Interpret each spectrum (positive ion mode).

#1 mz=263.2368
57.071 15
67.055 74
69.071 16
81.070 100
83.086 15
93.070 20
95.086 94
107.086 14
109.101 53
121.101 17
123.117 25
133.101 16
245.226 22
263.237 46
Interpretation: Ion formula C18H31O+; adduct and structure open. Likely class: Fatty Acyls. Elutes at 633 s.
Peak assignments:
- 57.071 C4H9+
- 67.055 C5H7+ (C13H24O lost)
- 69.071 C5H9+ (C13H22O lost)
- 81.070 C6H9+ (C12H22O lost)
- 83.086 C6H11+ (C12H20O lost)
- 93.070 C7H9+ (C11H22O lost)
- 95.086 C7H11+ (C11H20O lost)
- 107.086 C8H11+ (C10H20O lost)
- 109.101 C8H13+ (C10H18O lost)
- 121.101 C9H13+ (C9H18O lost)
- 123.117 C9H15+ (C9H16O lost)
- 133.101 C10H13+ (C8H18O lost)
- 245.226 C18H29+ (H2O lost)
- 263.237 precursor

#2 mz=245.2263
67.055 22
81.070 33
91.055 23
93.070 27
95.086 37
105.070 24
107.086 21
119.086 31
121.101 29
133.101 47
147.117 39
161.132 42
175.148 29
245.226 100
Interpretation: Ion formula C18H29+; adduct and structure open. Elutes at 634 s.
Peak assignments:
- 67.055 C5H7+ (C13H22 lost)
- 81.070 C6H9+ (C12H20 lost)
- 91.055 C7H7+ (C11H22 lost)
- 93.070 C7H9+ (C11H20 lost)
- 95.086 C7H11+ (C11H18 lost)
- 105.070 C8H9+ (C10H20 lost)
- 107.086 C8H11+ (C10H18 lost)
- 119.086 C9H11+ (C9H18 lost)
- 121.101 C9H13+ (C9H16 lost)
- 133.101 C10H13+ (C8H16 lost)
- 147.117 C11H15+ (C7H14 lost)
- 161.132 C12H17+ (C6H12 lost)
- 175.148 C13H19+ (C5H10 lost)
- 245.226 precursor

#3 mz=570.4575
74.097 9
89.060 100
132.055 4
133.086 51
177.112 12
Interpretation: C29H64NO9+; most likely C29H60O9 as [M+NH4]+. No structure assigned. Likely class: Organooxygen compounds. Elutes at 635 s.
Peak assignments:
- 89.060 C4H9O2+
- 133.086 C6H13O3+
- 177.112 C8H17O4+
Candidates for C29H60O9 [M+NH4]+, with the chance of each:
- CCCCCCCCCCCC(C)OCCOCCOCCOCCOCCOCCOCCOCCO 0.26
- CCCCCCCCCCCCCOCCOCCOCCOCCOCCOCCOCCOCCO 0.14
- CCCCCCCCCCC(CC)OCCOCCOCCOCCOCCOCCOCCOCCO (in silico) 0.04
- CCCCCCC(CCCCCC)OCCOCCOCCOCCOCCOCCOCCOCCO (in silico) 0.03
- something else 0.53

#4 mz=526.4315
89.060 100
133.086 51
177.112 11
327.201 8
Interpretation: C27H60NO8+; most likely C27H56O8 as [M+NH4]+. No structure assigned. Likely class: Organooxygen compounds. Elutes at 636 s.
Peak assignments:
- 327.201 C14H31O8+ (C13H29N lost)
Candidates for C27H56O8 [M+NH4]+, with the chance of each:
- CCCCCCCCCCCCCOCCOCCOCCOCCOCCOCCOCCO 0.19
- CCCCCCCCCCCC(C)OCCOCCOCCOCCOCCOCCOCCO (in silico) 0.10
- something else 0.71

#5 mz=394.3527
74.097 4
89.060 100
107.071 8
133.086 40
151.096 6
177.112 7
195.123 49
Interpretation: C21H48NO5+; most likely C21H44O5 as [M+NH4]+. No structure assigned. Likely class: Organooxygen compounds. Elutes at 639 s.
Peak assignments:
- 107.071 C4H11O3+
- 151.096 C6H15O4+
- 195.123 C8H19O5+ (C13H29N lost)
Candidates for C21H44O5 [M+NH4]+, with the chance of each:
- 2-[2-[2-(2-tridecoxyethoxy)ethoxy]ethoxy]ethanol, CCCCCCCCCCCCCOCCOCCOCCOCCO 0.13
- 2-[2-[2-(2-tridecan-7-yloxyethoxy)ethoxy]ethoxy]ethanol, CCCCCCC(CCCCCC)OCCOCCOCCOCCO 0.06
- CCCCCCCCCCCC(C)OCCOCCOCCOCCO (in silico) 0.04
- something else 0.77

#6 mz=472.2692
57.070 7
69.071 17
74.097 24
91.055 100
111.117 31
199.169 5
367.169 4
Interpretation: Ion formula C27H38NO6+; adduct and structure open. Elutes at 644 s.
Peak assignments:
- 57.070 C4H9+
- 69.071 C5H9+
- 91.055 C7H7+
- 111.117 C8H15+
- 199.169 C12H23O2+

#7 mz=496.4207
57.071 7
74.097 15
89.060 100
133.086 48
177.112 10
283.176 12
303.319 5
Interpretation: C26H58NO7+; most likely C26H54O7 as [M+NH4]+. No structure assigned. Likely class: Organooxygen compounds. Elutes at 655 s.
Peak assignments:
- 57.071 C4H9+
- 283.176 C12H27O7+
Candidates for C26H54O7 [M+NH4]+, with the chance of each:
- 3,6,9,12,15,18-Hexaoxadotriacontan-1-ol, CCCCCCCCCCCCCCOCCOCCOCCOCCOCCOCCO 0.30
- CCCCCCCCCCCCC(C)OCCOCCOCCOCCOCCOCCO (in silico) 0.07
- something else 0.63

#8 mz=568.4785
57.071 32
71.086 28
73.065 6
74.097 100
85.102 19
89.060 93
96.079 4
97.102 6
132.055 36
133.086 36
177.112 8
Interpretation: Ion formula C30H66NO8+; adduct and structure open. Likely class: Organooxygen compounds. Elutes at 682 s.
Peak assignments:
- 57.071 C4H9+
- 71.086 C5H11+
- 73.065 C4H9O+
- 85.102 C6H13+
- 97.102 C7H13+

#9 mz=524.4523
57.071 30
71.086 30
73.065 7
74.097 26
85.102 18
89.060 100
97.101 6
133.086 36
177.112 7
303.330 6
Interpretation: Ion formula C28H62NO7+; adduct and structure open. Likely class: Organooxygen compounds. Elutes at 682 s.
Peak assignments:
- 57.071 C4H9+
- 71.086 C5H11+
- 73.065 C4H9O+
- 85.102 C6H13+
- 97.101 C7H13+

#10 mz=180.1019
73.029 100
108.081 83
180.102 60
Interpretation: Ion formula C10H14NO2+; adduct and structure open. Elutes at 696 s.
Peak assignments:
- 73.029 C3H5O2+ (C7H9N lost)
- 108.081 C7H10N+ (C3H4O2 lost)
- 180.102 precursor
Candidates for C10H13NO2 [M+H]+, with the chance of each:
- 3-hydroxy-N-(4-methylphenyl)propanamide, Cc1ccc(NC(=O)CCO)cc1 0.07
- 5-(3-hydroxypropionyl)-2,3-dihydro-1H-pyrrolizine, O=C(CCO)c1ccc2n1CCC2 0.03
- something else 0.90

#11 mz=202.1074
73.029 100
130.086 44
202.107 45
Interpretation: Ion formula C9H16NO4+; adduct and structure open. Elutes at 697 s.
Peak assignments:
- 73.029 C3H5O2+ (C6H11NO2 lost)
- 130.086 C6H12NO2+ (C3H4O2 lost)
- 202.107 precursor

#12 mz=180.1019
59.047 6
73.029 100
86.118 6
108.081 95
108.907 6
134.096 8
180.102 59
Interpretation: Ion formula C10H14NO2+; adduct and structure open. Elutes at 737 s.
Peak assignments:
- 73.029 C3H5O2+ (C7H9N lost)
- 108.081 C7H10N+ (C3H4O2 lost)
- 180.102 precursor
Candidates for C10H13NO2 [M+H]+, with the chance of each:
- 3-hydroxy-N-(4-methylphenyl)propanamide, Cc1ccc(NC(=O)CCO)cc1 0.07
- 5-(3-hydroxypropionyl)-2,3-dihydro-1H-pyrrolizine, O=C(CCO)c1ccc2n1CCC2 0.03
- something else 0.90

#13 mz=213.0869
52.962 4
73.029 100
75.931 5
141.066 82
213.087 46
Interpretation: C9H13N2O4+; most likely C9H12N2O4 as [M+H]+. No structure assigned. Elutes at 743 s.
Peak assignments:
- 73.029 C3H5O2+ (C6H8N2O2 lost)
- 141.066 C6H9N2O2+ (C3H4O2 lost)
- 213.087 precursor

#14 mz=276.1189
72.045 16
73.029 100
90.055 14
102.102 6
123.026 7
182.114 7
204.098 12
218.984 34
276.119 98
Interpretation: Ion formula C10H18N3O6+; adduct and structure open. Elutes at 755 s.
Peak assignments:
- 72.045 C3H6NO+
- 73.029 C3H5O2+
- 90.055 C3H8NO2+ (C7H10N2O4 lost)
- 102.102 C4H12N3+ (C6H6O6 lost)
- 204.098 C7H14N3O4+ (C3H4O2 lost)
- 276.119 precursor

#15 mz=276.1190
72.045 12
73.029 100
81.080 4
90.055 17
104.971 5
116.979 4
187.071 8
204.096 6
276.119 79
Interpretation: Ion formula C10H18N3O6+; adduct and structure open. Elutes at 790 s.
Peak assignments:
- 72.045 C3H6NO+
- 73.029 C3H5O2+
- 90.055 C3H8NO2+ (C7H10N2O4 lost)
- 187.071 C7H11N2O4+ (C3H7NO2 lost)
- 276.119 precursor

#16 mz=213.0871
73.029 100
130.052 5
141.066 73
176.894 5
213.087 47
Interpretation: C9H13N2O4+; most likely C9H12N2O4 as [M+H]+. No structure assigned. Elutes at 809 s.
Peak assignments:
- 73.029 C3H5O2+ (C6H8N2O2 lost)
- 141.066 C6H9N2O2+ (C3H4O2 lost)
- 213.087 precursor

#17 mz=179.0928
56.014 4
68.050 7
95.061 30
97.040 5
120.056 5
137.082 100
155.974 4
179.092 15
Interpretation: Ion formula C8H11N4O+; adduct and structure open. Elutes at 843 s.
Peak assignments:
- 56.014 C2H2NO+ (C6H9N3 lost)
- 68.050 C4H6N+ (C4H5N3O lost)
- 95.061 C5H7N2+ (C3H4N2O lost)
- 97.040 C4H5N2O+ (C4H6N2 lost)
- 120.056 C6H6N3+ (C2H5NO lost)
- 137.082 C6H9N4+ (C2H2O lost)
- 179.092 precursor

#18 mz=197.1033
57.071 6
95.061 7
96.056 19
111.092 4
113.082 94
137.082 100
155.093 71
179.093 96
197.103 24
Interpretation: C8H13N4O2+; most likely C8H12N4O2 as [M+H]+. No structure assigned. Elutes at 844 s.
Peak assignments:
- 57.071 C4H9+ (C4H4N4O2 lost)
- 95.061 C5H7N2+ (C3H6N2O2 lost)
- 96.056 C4H6N3+ (C4H7NO2 lost)
- 111.092 C6H11N2+ (C2H2N2O2 lost)
- 113.082 C4H9N4+ (C4H4O2 lost)
- 137.082 C6H9N4+ (C2H4O2 lost)
- 155.093 C6H11N4O+ (C2H2O lost)
- 179.093 C8H11N4O+ (H2O lost)
- 197.103 precursor

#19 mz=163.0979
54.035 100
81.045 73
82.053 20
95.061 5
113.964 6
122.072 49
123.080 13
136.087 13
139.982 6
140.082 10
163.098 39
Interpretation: Ion formula C8H11N4+; adduct and structure open. Elutes at 844 s.
Peak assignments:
- 54.035 C3H4N+ (C5H7N3 lost)
- 81.045 C4H5N2+ (C4H6N2 lost)
- 95.061 C5H7N2+ (C3H4N2 lost)
- 122.072 C6H8N3+ (C2H3N lost)
- 123.080 C6H9N3+•
- 136.087 C7H10N3+ (HCN lost)
- 163.098 precursor

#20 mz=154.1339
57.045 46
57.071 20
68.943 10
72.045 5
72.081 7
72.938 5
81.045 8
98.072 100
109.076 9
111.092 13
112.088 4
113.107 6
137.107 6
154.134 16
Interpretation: Ion formula C8H16N3+; adduct and structure open. Elutes at 847 s.
Peak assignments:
- 57.045 C2H5N2+ (C6H11N lost)
- 57.071 C4H9+ (C4H7N3 lost)
- 72.081 C4H10N+ (C4H6N2 lost)
- 81.045 C4H5N2+ (C4H11N lost)
- 98.072 C4H8N3+ (C4H8 lost)
- 109.076 C6H9N2+ (C2H7N lost)
- 111.092 C6H11N2+ (C2H5N lost)
- 112.088 C5H10N3+ (C3H6 lost)
- 113.107 C6H13N2+ (C2H3N lost)
- 137.107 C8H13N2+ (NH3 lost)
- 154.134 precursor

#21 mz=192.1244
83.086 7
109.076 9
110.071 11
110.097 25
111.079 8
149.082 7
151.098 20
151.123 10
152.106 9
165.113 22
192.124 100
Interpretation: Ion formula C9H14N5+; adduct and structure open. Elutes at 847 s.
Peak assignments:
- 83.086 C6H11+ (C3H3N5 lost)
- 109.076 C6H9N2+ (C3H5N3 lost)
- 110.071 C5H8N3+ (C4H6N2 lost)
- 110.097 C7H12N+ (C2H2N4 lost)
- 149.082 C7H9N4+ (C2H5N lost)
- 151.098 C7H11N4+ (C2H3N lost)
- 152.106 C7H12N4+•
- 165.113 C8H13N4+ (HCN lost)
- 192.124 precursor

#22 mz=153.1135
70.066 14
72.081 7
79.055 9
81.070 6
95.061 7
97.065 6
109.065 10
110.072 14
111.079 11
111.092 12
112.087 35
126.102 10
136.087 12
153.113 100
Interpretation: Ion formula C7H13N4+; adduct and structure open. Elutes at 848 s.
Peak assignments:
- 70.066 C4H8N+ (C3H5N3 lost)
- 72.081 C4H10N+ (C3H3N3 lost)
- 95.061 C5H7N2+ (C2H6N2 lost)
- 110.072 C5H8N3+ (C2H5N lost)
- 111.092 C6H11N2+ (CH2N2 lost)
- 112.087 C5H10N3+ (C2H3N lost)
- 126.102 C6H12N3+ (HCN lost)
- 136.087 C7H10N3+ (NH3 lost)
- 153.113 precursor

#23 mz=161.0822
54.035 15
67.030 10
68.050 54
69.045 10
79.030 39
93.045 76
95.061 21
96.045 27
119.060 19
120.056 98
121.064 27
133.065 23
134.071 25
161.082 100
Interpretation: Ion formula C8H9N4+; adduct and structure open. Elutes at 853 s.
Peak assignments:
- 54.035 C3H4N+ (C5H5N3 lost)
- 67.030 C3H3N2+ (C5H6N2 lost)
- 68.050 C4H6N+ (C4H3N3 lost)
- 69.045 C3H5N2+ (C5H4N2 lost)
- 79.030 C4H3N2+ (C4H6N2 lost)
- 93.045 C5H5N2+ (C3H4N2 lost)
- 95.061 C5H7N2+ (C3H2N2 lost)
- 119.060 C7H7N2+ (CH2N2 lost)
- 120.056 C6H6N3+ (C2H3N lost)
- 121.064 C6H7N3+•
- 133.065 C7H7N3+•
- 134.071 C7H8N3+ (HCN lost)
- 161.082 precursor

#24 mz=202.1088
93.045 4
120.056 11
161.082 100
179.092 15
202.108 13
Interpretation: Ion formula C10H12N5+; adduct and structure open. Elutes at 853 s.
Peak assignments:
- 93.045 C5H5N2+ (C5H7N3 lost)
- 120.056 C6H6N3+ (C4H6N2 lost)
- 161.082 C8H9N4+ (C2H3N lost)
- 202.108 precursor

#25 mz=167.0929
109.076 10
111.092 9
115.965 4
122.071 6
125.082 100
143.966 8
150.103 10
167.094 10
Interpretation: C7H11N4O+; most likely C7H10N4O as [M+H]+. No structure assigned. Elutes at 865 s.
Peak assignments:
- 109.076 C6H9N2+ (CH2N2O lost)
- 111.092 C6H11N2+ (CN2O lost)
- 122.071 C6H8N3+ (CH3NO lost)
- 125.082 C5H9N4+ (C2H2O lost)
- 167.094 precursor

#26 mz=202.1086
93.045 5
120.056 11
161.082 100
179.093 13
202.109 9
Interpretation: Ion formula C10H12N5+; adduct and structure open. Elutes at 889 s.
Peak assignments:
- 93.045 C5H5N2+ (C5H7N3 lost)
- 120.056 C6H6N3+ (C4H6N2 lost)
- 161.082 C8H9N4+ (C2H3N lost)
- 202.109 precursor

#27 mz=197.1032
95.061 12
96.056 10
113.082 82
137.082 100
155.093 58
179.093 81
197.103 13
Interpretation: C8H13N4O2+; most likely C8H12N4O2 as [M+H]+. No structure assigned. Elutes at 889 s.
Peak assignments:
- 95.061 C5H7N2+ (C3H6N2O2 lost)
- 96.056 C4H6N3+ (C4H7NO2 lost)
- 113.082 C4H9N4+ (C4H4O2 lost)
- 137.082 C6H9N4+ (C2H4O2 lost)
- 155.093 C6H11N4O+ (C2H2O lost)
- 179.093 C8H11N4O+ (H2O lost)
- 197.103 precursor

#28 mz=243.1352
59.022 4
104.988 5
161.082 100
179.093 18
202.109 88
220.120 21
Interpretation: Ion formula C12H15N6+; adduct and structure open. This ion alone may not settle the call. Elutes at 889 s.
Peak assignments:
- 161.082 C8H9N4+ (C4H6N2 lost)
- 202.109 C10H12N5+ (C2H3N lost)

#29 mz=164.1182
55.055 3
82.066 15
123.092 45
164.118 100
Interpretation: Ion formula C9H14N3+; adduct and structure open. Elutes at 894 s.
Peak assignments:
- 55.055 C4H7+ (C5H7N3 lost)
- 82.066 C5H8N+ (C4H6N2 lost)
- 123.092 C7H11N2+ (C2H3N lost)
- 164.118 precursor

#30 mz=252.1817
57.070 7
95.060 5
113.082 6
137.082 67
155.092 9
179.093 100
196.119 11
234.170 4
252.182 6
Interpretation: C12H22N5O+; most likely C12H21N5O as [M+H]+. No structure assigned. Elutes at 895 s.
Peak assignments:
- 57.070 C4H9+ (C8H13N5O lost)
- 95.060 C5H7N2+ (C7H15N3O lost)
- 113.082 C4H9N4+ (C8H13NO lost)
- 137.082 C6H9N4+ (C6H13NO lost)
- 155.092 C6H11N4O+ (C6H11N lost)
- 179.093 C8H11N4O+ (C4H11N lost)
- 252.182 precursor

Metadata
Source given for the study: environmental samples
Instrument: Q Exactive
Material: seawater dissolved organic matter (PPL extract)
Method: LC-MS/MS positive mode, Q Exactive
Setting: CTD cast seawater
Dataset: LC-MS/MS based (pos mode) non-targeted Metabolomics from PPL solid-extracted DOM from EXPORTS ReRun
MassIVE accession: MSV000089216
